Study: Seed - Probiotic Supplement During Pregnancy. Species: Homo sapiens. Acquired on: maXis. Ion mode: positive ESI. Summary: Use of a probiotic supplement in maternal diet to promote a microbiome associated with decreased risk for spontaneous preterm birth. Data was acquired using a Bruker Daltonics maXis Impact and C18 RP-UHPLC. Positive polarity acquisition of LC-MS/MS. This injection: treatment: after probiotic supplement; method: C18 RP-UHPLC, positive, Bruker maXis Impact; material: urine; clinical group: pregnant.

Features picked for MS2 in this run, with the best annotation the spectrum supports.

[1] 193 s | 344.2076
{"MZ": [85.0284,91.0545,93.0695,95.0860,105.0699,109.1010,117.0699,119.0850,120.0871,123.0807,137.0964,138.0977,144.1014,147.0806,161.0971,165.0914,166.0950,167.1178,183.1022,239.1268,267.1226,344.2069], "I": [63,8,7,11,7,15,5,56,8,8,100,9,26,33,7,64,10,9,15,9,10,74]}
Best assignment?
Lipid: CAR 10:2;O2 (C17H29NO6, [M+H]+).
Peaks: 85.0284 = C4H5O2+; 91.0545 = C7H7+; 93.0695 = C7H9+; 95.0860 = C7H11+; 105.0699 = C8H9+; 109.1010 = C8H13+; 117.0699 = C9H9+; 119.0850 = C9H11+; 123.0807 = C8H11O+; 137.0964 = C9H13O+; 144.1014 = C7H14NO2+; 147.0806 = C10H11O+ (loss of C7H19NO5); 161.0971 = C11H13O+ (loss of C6H17NO5); 165.0914 = C10H13O2+ (loss of C7H17NO4); 183.1022 = C10H15O3+ (loss of C7H15NO3); 267.1226 = C14H19O5+ (loss of C3H11NO); 344.2069 = C17H30NO6+ precursor

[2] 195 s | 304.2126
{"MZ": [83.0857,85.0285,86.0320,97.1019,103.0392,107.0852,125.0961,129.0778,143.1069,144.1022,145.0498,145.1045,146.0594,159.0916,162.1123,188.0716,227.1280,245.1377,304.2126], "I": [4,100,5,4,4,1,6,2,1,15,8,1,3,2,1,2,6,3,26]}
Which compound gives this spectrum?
CAR 8:0;O, C15H29NO5, [M+H]+; acylcarnitine by its class-specific fragments.
Peaks: 83.0857 = C6H11+; 85.0285 = C4H5O2+; 103.0392 = C4H7O3+; 125.0961 = C8H13O+ (loss of C7H17NO4); 144.1022 = C7H14NO2+ (loss of C8H16O3); 145.0498 = C6H9O4+ (loss of C9H21NO); 227.1280 = C12H19O4+ (loss of C3H11NO); 304.2126 = C15H30NO5+ precursor

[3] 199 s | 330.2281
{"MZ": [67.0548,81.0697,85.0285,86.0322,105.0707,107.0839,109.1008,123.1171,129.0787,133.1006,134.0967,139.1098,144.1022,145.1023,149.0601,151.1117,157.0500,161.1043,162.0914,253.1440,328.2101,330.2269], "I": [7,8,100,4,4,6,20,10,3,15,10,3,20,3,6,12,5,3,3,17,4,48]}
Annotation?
acylcarnitine; CAR 10:1;O; C17H31NO5; [M+H]+.
Peaks: 67.0548 = C5H7+; 81.0697 = C6H9+; 85.0285 = C4H5O2+; 109.1008 = C8H13+; 123.1171 = C9H15+; 133.1006 = C10H13+ (loss of C7H19NO5); 134.0967 = C9H12N+ (loss of C8H20O5); 144.1022 = C7H14NO2+ (loss of C10H18O3); 149.0601 = C9H9O2+ (loss of C8H23NO3); 151.1117 = C10H15O+ (loss of C7H17NO4); 157.0500 = C7H9O4+ (loss of C10H23NO); 253.1440 = C14H21O4+ (loss of C3H11NO); 330.2269 = C17H32NO5+ precursor

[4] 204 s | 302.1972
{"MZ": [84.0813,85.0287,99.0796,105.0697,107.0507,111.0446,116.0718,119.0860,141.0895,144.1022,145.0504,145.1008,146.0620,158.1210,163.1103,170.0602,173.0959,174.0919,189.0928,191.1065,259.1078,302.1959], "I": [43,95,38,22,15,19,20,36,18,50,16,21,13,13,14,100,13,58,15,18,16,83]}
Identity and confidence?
Lipid: CAR 8:1;O (C15H27NO5, [M+H]+).
Peaks: 84.0813 = C5H10N+; 85.0287 = C4H5O2+; 99.0796 = C6H11O+; 105.0697 = C8H9+ (loss of C7H19NO5); 111.0446 = C6H7O2+ (loss of C9H21NO3); 119.0860 = C9H11+ (loss of C6H17NO5); 144.1022 = C7H14NO2+ (loss of C8H14O3); 145.0504 = C6H9O4+ (loss of C9H19NO); 145.1008 = C11H13+ (loss of C4H15NO5); 173.0959 = C12H13O+ (loss of C3H15NO4); 191.1065 = C12H15O2+ (loss of C3H13NO3); 302.1959 = C15H28NO5+ precursor

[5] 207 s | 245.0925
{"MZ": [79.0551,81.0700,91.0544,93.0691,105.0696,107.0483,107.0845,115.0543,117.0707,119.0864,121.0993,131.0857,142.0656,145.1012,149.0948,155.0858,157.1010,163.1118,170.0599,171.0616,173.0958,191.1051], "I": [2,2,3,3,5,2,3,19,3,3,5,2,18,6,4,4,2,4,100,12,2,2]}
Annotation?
C13H13N2O3+; most likely C13H12N2O3 as [M+H]+. No structure assigned. Likely class: Carboxylic acids and derivatives.
Structure candidates for C13H12N2O3 [M+H]+, most likely first: 0.30 Indolyl-3-acryloylglycine, O=C(O)CNC(=O)C=Cc1c[nH]c2ccccc12; 0.18 2-[3-(1H-indol-2-yl)prop-2-enoylamino]acetic acid, O=C(O)CNC(=O)C=Cc1cc2ccccc2[nH]1; 0.52 something else
Peaks: 105.0696 = C8H9+ (loss of C5H4N2O3); 115.0543 = C9H7+ (loss of C4H6N2O3); 142.0656 = C10H8N+ (loss of C3H5NO3); 145.1012 = C11H13+ (loss of C2N2O3); 170.0599 = C11H8NO+ (loss of C2H5NO2)

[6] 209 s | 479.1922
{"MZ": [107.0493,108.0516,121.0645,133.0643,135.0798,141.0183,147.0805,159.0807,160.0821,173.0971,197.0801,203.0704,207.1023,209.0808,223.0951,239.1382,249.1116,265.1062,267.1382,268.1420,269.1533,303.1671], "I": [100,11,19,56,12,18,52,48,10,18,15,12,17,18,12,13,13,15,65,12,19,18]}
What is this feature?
C24H31O10+; most likely C24H30O10 as [M+H]+. No structure assigned. Likely class: Lignan glycosides.
Structure candidates for C24H30O10 [M+H]+, most likely first: 0.11 Enterodiol glucuronide, O=C(O)C1OC(Oc2cccc(CC(CO)C(CO)Cc3cccc(O)c3)c2)C(O)C(O)C1O; 0.89 something else
Peaks: 107.0493 = C7H7O+; 121.0645 = C8H9O+; 133.0643 = C9H9O+; 135.0798 = C9H11O+; 141.0183 = C6H5O4+; 147.0805 = C10H11O+; 159.0807 = C11H11O+; 173.0971 = C12H13O+; 197.0801 = C10H13O4+; 203.0704 = C12H11O3+; 207.1023 = C12H15O3+; 209.0808 = C11H13O4+; 249.1116 = C14H17O4+; 265.1062 = C14H17O5+; 267.1382 = C18H19O2+; 269.1533 = C18H21O2+

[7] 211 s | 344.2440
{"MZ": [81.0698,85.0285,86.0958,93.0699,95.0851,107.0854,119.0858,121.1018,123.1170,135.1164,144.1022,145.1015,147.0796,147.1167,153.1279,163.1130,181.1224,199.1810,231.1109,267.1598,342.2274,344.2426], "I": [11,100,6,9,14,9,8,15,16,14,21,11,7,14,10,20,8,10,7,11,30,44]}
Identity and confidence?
[M+H]+ of CAR 11:1;O, C18H33NO5 (rule-based lipid annotation).
Peaks: 81.0698 = C6H9+; 85.0285 = C4H5O2+; 86.0958 = C5H12N+; 93.0699 = C7H9+; 95.0851 = C7H11+; 107.0854 = C8H11+; 119.0858 = C9H11+; 121.1018 = C9H13+; 123.1170 = C9H15+; 135.1164 = C10H15+; 144.1022 = C7H14NO2+; 145.1015 = C11H13+ (loss of C7H21NO5); 147.0796 = C10H11O+ (loss of C8H23NO4); 147.1167 = C11H15+ (loss of C7H19NO5); 153.1279 = C10H17O+ (loss of C8H17NO4); 181.1224 = C11H17O2+ (loss of C7H17NO3); 267.1598 = C15H23O4+ (loss of C3H11NO); 344.2426 = C18H34NO5+ precursor

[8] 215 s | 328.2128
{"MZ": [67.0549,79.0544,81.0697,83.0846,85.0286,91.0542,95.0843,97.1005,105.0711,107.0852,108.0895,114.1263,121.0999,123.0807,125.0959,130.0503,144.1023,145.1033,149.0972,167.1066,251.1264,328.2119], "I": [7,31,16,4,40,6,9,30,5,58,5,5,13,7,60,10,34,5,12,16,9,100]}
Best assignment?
acylcarnitine; CAR 10:2;O; C17H29NO5; [M+H]+.
Peaks: 67.0549 = C5H7+; 79.0544 = C6H7+; 81.0697 = C6H9+; 83.0846 = C6H11+; 85.0286 = C4H5O2+; 91.0542 = C7H7+; 97.1005 = C7H13+; 107.0852 = C8H11+; 123.0807 = C8H11O+; 125.0959 = C8H13O+; 130.0503 = C5H8NO3+ (loss of C12H22O2); 144.1023 = C7H14NO2+ (loss of C10H16O3); 167.1066 = C10H15O2+ (loss of C7H15NO3); 328.2119 = C17H30NO5+ precursor

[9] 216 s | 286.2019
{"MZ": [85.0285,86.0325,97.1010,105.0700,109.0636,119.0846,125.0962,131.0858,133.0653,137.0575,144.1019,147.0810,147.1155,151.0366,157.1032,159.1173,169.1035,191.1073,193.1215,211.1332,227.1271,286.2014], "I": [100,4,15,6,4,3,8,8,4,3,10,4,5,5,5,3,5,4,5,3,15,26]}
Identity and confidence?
CAR 8:1, C15H27NO4, [M+H]+; acylcarnitine by its class-specific fragments.
Peaks: 85.0285 = C4H5O2+; 97.1010 = C7H13+ (loss of C8H15NO4); 105.0700 = C8H9+ (loss of C7H19NO4); 125.0962 = C8H13O+ (loss of C7H15NO3); 131.0858 = C10H11+ (loss of C5H17NO4); 144.1019 = C7H14NO2+ (loss of C8H14O2); 193.1215 = C12H17O2+ (loss of C3H11NO2); 227.1271 = C12H19O4+ (loss of C3H9N); 286.2014 = C15H28NO4+ precursor

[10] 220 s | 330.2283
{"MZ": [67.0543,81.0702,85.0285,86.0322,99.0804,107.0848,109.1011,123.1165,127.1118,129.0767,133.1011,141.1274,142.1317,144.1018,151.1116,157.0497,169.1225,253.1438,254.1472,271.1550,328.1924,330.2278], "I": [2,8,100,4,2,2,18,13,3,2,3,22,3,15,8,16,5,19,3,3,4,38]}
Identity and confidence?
CAR 10:1;O, C17H31NO5, [M+H]+; acylcarnitine by its class-specific fragments.
Peaks: 81.0702 = C6H9+; 85.0285 = C4H5O2+; 109.1011 = C8H13+; 123.1165 = C9H15+; 141.1274 = C9H17O+ (loss of C8H15NO4); 144.1018 = C7H14NO2+ (loss of C10H18O3); 151.1116 = C10H15O+ (loss of C7H17NO4); 157.0497 = C7H9O4+ (loss of C10H23NO); 169.1225 = C10H17O2+ (loss of C7H15NO3); 253.1438 = C14H21O4+ (loss of C3H11NO); 330.2278 = C17H32NO5+ precursor

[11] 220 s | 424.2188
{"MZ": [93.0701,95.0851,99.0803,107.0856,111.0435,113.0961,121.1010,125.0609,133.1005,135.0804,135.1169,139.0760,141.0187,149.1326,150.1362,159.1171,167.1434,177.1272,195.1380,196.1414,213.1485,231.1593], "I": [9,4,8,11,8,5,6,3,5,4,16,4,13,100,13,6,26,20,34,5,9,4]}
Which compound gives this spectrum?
C18H34NO10+; most likely C18H30O10 as [M+NH4]+. No structure assigned.
Peaks: 93.0701 = C7H9+; 99.0803 = C6H11O+; 107.0856 = C8H11+; 111.0435 = C6H7O2+; 113.0961 = C7H13O+; 121.1010 = C9H13+; 133.1005 = C10H13+; 135.1169 = C10H15+; 139.0760 = C8H11O2+; 141.0187 = C6H5O4+; 149.1326 = C11H17+; 159.1171 = C12H15+; 167.1434 = C11H19O+; 177.1272 = C12H17O+; 195.1380 = C12H19O2+; 213.1485 = C12H21O3+; 231.1593 = C12H23O4+ (loss of C6H11NO6)

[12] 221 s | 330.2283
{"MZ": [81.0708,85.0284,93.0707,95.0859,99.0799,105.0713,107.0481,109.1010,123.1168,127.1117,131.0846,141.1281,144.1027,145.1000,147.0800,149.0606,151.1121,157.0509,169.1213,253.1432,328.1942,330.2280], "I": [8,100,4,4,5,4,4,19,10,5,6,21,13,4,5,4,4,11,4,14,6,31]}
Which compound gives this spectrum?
acylcarnitine; CAR 10:1;O; C17H31NO5; [M+H]+.
Peaks: 81.0708 = C6H9+; 85.0284 = C4H5O2+; 95.0859 = C7H11+; 99.0799 = C6H11O+; 109.1010 = C8H13+; 123.1168 = C9H15+; 127.1117 = C8H15O+; 131.0846 = C10H11+ (loss of C7H21NO5); 141.1281 = C9H17O+ (loss of C8H15NO4); 144.1027 = C7H14NO2+ (loss of C10H18O3); 147.0800 = C10H11O+ (loss of C7H21NO4); 151.1121 = C10H15O+ (loss of C7H17NO4); 253.1432 = C14H21O4+ (loss of C3H11NO); 330.2280 = C17H32NO5+ precursor

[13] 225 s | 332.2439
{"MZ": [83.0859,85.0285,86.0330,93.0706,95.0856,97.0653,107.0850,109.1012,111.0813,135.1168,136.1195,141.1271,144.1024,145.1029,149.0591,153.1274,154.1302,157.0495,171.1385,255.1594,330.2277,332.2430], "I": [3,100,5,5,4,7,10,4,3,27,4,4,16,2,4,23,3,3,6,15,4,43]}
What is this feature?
Level 3: CAR 10:0;O | C17H33NO5 | [M+H]+.
Peaks: 85.0285 = C4H5O2+; 93.0706 = C7H9+; 97.0653 = C6H9O+; 107.0850 = C8H11+; 135.1168 = C10H15+ (loss of C7H19NO5); 144.1024 = C7H14NO2+ (loss of C10H20O3); 149.0591 = C9H9O2+ (loss of C8H25NO3); 153.1274 = C10H17O+ (loss of C7H17NO4); 171.1385 = C10H19O2+ (loss of C7H15NO3); 255.1594 = C14H23O4+ (loss of C3H11NO); 332.2430 = C17H34NO5+ precursor

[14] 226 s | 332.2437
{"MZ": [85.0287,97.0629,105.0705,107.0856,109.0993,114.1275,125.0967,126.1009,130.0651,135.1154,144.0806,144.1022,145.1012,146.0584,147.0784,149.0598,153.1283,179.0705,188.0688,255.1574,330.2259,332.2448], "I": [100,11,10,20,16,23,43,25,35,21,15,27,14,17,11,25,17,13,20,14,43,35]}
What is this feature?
[M+H]+ of CAR 10:0;O, C17H33NO5 (rule-based lipid annotation). The places of the oxygens and of any double bond are not determined.
Peaks: 85.0287 = C4H5O2+; 105.0705 = C8H9+; 107.0856 = C8H11+; 114.1275 = C7H16N+; 125.0967 = C8H13O+; 130.0651 = C9H8N+; 144.0806 = C10H10N+ (loss of C7H24O5); 144.1022 = C7H14NO2+ (loss of C10H20O3); 145.1012 = C11H13+ (loss of C6H21NO5); 149.0598 = C9H9O2+ (loss of C8H25NO3); 153.1283 = C10H17O+ (loss of C7H17NO4); 179.0705 = C10H11O3+ (loss of C7H23NO2); 332.2448 = C17H34NO5+ precursor

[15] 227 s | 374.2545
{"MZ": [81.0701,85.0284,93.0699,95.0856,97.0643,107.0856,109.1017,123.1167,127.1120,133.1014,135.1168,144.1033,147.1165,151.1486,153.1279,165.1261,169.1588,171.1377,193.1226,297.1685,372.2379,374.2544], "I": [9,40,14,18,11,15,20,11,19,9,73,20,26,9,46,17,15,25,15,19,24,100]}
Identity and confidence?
Level 3: CAR 12:1;O2 | C19H35NO6 | [M+H]+.
Peaks: 81.0701 = C6H9+; 85.0284 = C4H5O2+; 93.0699 = C7H9+; 95.0856 = C7H11+; 97.0643 = C6H9O+; 107.0856 = C8H11+; 109.1017 = C8H13+; 123.1167 = C9H15+; 127.1120 = C8H15O+; 133.1014 = C10H13+; 135.1168 = C10H15+; 147.1165 = C11H15+; 151.1486 = C11H19+; 153.1279 = C10H17O+; 169.1588 = C11H21O+; 171.1377 = C10H19O2+; 193.1226 = C12H17O2+ (loss of C7H19NO4); 297.1685 = C16H25O5+ (loss of C3H11NO); 374.2544 = C19H36NO6+ precursor

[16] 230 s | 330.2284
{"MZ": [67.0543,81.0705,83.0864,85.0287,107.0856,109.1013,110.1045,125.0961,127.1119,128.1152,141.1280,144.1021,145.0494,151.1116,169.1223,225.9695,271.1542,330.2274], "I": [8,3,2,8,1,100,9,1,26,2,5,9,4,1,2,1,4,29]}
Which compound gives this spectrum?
The ion is C17H32NO5+.
Peaks: 67.0543 = C5H7+; 85.0287 = C4H5O2+; 109.1013 = C8H13+; 127.1119 = C8H15O+; 141.1280 = C9H17O+ (loss of C8H15NO4); 144.1021 = C7H14NO2+ (loss of C10H18O3); 271.1542 = C14H23O5+ (loss of C3H9N); 330.2274 = C17H32NO5+ precursor

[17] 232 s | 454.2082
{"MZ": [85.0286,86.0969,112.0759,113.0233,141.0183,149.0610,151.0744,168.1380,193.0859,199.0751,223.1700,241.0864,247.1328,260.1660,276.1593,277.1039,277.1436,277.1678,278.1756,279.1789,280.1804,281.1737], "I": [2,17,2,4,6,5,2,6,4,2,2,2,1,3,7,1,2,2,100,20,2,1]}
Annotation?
C22H32NO9+; most likely C22H31NO9 as [M+H]+. No structure assigned. Likely class: Organooxygen compounds.
Structure candidates for C22H31NO9 [M+H]+, most likely first: 0.12 O=C(O)C1OC(Oc2cc(CCCCC(=O)N3CCCCC3)ccc2O)C(O)C(O)C1O (in silico); 0.10 O=C(O)C1OC(Oc2ccc(CCCCC(=O)N3CCCCC3)cc2O)C(O)C(O)C1O (in silico); 0.78 something else
Peaks: 86.0969 = C5H12N+; 113.0233 = C5H5O3+; 141.0183 = C6H5O4+; 168.1380 = C10H18NO+; 193.0859 = C11H13O3+; 276.1593 = C16H22NO3+ (loss of C6H10O6); 278.1756 = C16H24NO3+ (loss of C6H8O6)

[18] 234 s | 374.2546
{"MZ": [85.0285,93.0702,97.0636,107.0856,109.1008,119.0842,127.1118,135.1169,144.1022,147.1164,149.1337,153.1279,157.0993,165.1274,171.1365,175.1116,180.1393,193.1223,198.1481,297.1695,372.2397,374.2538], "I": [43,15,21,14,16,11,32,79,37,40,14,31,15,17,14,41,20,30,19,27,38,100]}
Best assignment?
Fragments are those of a acylcarnitine. Mass fits CAR 12:1;O2, C19H35NO6, as [M+H]+.
Peaks: 85.0285 = C4H5O2+; 93.0702 = C7H9+; 107.0856 = C8H11+; 109.1008 = C8H13+; 127.1118 = C8H15O+; 135.1169 = C10H15+; 144.1022 = C7H14NO2+; 147.1164 = C11H15+; 153.1279 = C10H17O+; 165.1274 = C11H17O+; 175.1116 = C12H15O+ (loss of C7H21NO5); 193.1223 = C12H17O2+ (loss of C7H19NO4); 198.1481 = C11H20NO2+ (loss of C8H16O4); 297.1695 = C16H25O5+ (loss of C3H11NO); 374.2538 = C19H36NO6+ precursor

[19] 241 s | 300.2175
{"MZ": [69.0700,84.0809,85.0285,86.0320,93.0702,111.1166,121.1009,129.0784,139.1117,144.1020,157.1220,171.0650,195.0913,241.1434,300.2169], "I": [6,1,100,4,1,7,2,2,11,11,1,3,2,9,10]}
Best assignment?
CAR 9:1, C16H29NO4, [M+H]+; acylcarnitine by its class-specific fragments.
Peaks: 69.0700 = C5H9+; 85.0285 = C4H5O2+; 111.1166 = C8H15+ (loss of C8H15NO4); 139.1117 = C9H15O+ (loss of C7H15NO3); 144.1020 = C7H14NO2+ (loss of C9H16O2); 241.1434 = C13H21O4+ (loss of C3H9N); 300.2169 = C16H30NO4+ precursor

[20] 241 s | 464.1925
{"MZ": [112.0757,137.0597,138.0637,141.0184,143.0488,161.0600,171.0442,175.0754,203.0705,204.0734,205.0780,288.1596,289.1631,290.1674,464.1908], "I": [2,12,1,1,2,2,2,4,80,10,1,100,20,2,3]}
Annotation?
C23H30NO9+; most likely C23H29NO9 as [M+H]+. No structure assigned. Likely class: Organooxygen compounds.
Structure candidates for C23H29NO9 [M+H]+, most likely first: 0.21 COc1cc(C=CC=CC(=O)N2CCCCC2)ccc1OC1OC(C(=O)O)C(O)C(O)C1O (in silico); 0.03 COc1ccc(C=CC=CC(=O)N2CCCCC2)cc1OC1OC(C(=O)O)C(O)C(O)C1O (in silico); 0.76 something else
Peaks: 137.0597 = C8H9O2+; 203.0705 = C12H11O3+; 288.1596 = C17H22NO3+ (loss of C6H8O6); 464.1908 = C23H30NO9+ precursor
